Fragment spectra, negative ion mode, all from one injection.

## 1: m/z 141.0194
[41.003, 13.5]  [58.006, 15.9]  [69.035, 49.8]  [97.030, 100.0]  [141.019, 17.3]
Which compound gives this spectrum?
Likely formula C6H6O4 ([M-H]-, ion C6H5O4-). Estimated probability 0.98.
Candidates for C6H6O4 [M-H]-, with the chance of each: 4-hydroxymuconic semialdehyde, O=CC=C(O)C=CC(=O)O, p=12% | 5-hydroxymethyl-2-furancarboxylic acid, O=C(O)c1ccc(CO)o1, p=10% | 2-hydroxy-6-oxohexa-2,4-dienoic acid, O=CC=CC=C(O)C(=O)O, p=4% | cis,cis-muconic acid, O=C(O)C=CC=CC(=O)O, p=4% | other, p=70%
Fragment ions: 141.019 C6H5O4- (precursor) | 97.030 C5H5O2- | 69.035 C4H5O- | 41.003 C2HO-

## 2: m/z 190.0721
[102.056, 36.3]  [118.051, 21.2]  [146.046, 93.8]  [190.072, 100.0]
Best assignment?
Likely formula C7H13NO5 ([M-H]-, ion C7H12NO5-). Class: Carboxylic acids and derivatives. Estimated probability 0.99.
Candidates for C7H13NO5 [M-H]-, with the chance of each: N-lactoylthreonine, CC(O)C(=O)NC(C(=O)O)C(C)O, p=43% | CC(NC(C(=O)O)C(C)O)C(=O)O, p=35% | other, p=22%
Fragment ions: 190.072 C7H12NO5- (precursor) | 146.046 C5H8NO4- | 118.051 C4H8NO3- | 102.056 C4H8NO2-

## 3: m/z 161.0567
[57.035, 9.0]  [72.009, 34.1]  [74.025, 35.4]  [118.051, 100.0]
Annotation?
Likely formula C5H10N2O4 ([M-H]-, ion C5H9N2O4-). Class: Carboxylic acids and derivatives. Estimated probability 0.99.
Candidates for C5H10N2O4 [M-H]-, with the chance of each: 2-(carbamoylamino)-3-hydroxybutanoic acid, CC(O)C(NC(N)=O)C(=O)O, p=48% | other, p=52%
Fragment ions: 118.051 C4H8NO3- | 74.025 C2H4NO2- | 72.009 C2H2NO2- | 57.035 C3H5O-

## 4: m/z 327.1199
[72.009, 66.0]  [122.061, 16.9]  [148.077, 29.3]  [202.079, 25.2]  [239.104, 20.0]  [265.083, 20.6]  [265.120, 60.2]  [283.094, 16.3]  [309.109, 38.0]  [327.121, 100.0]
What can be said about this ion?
Ion formula C14H19N2O7-; adduct and structure open. Class: Carboxylic acids and derivatives. Estimated probability 0.98.
Fragment ions: 327.121 C14H19N2O7- (precursor) | 309.109 C14H17N2O6- | 283.094 C12H15N2O6- | 265.120 C13H17N2O4- | 265.083 C12H13N2O5- | 239.104 C11H15N2O4- | 148.077 C9H10NO- | 122.061 C7H8NO- | 72.009 C2H2NO2-

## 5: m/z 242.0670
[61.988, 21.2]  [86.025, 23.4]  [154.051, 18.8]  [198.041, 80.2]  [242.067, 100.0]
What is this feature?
Ion formula C10H12NO6-; adduct and structure open. Estimated probability 1.00.
Fragment ions: 242.067 C10H12NO6- (precursor) | 198.041 C8H8NO5- | 154.051 C7H8NO3- | 86.025 C3H4NO2-

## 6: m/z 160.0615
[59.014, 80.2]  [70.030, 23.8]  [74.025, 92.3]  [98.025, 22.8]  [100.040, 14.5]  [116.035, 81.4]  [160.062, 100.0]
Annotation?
Ion formula C6H10NO4-; adduct and structure open. Estimated probability 1.00.
Fragment ions: 160.062 C6H10NO4- (precursor) | 116.035 C4H6NO3- | 100.040 C4H6NO2- | 98.025 C4H4NO2- | 74.025 C2H4NO2- | 70.030 C3H4NO- | 59.014 C2H3O2-

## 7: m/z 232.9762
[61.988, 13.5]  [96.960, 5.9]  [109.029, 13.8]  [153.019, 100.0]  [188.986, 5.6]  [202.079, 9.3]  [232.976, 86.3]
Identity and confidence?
Ion formula C7H5O7S-; adduct and structure open. Class: Organic sulfuric acids and derivatives. Estimated probability 1.00.
Fragment ions: 232.976 C7H5O7S- (precursor) | 188.986 C6H5O5S- | 153.019 C7H5O4- | 109.029 C6H5O2- | 96.960 HO4S-

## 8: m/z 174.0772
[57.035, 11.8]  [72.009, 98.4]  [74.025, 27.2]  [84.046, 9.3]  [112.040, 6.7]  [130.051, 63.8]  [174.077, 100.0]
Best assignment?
Likely formula C7H13NO4 ([M-H]-, ion C7H12NO4-). Estimated probability 0.90.
Fragment ions: 174.077 C7H12NO4- (precursor) | 130.051 C5H8NO3- | 112.040 C5H6NO2- | 84.046 C4H6NO- | 74.025 C2H4NO2- | 72.009 C2H2NO2- | 57.035 C3H5O-
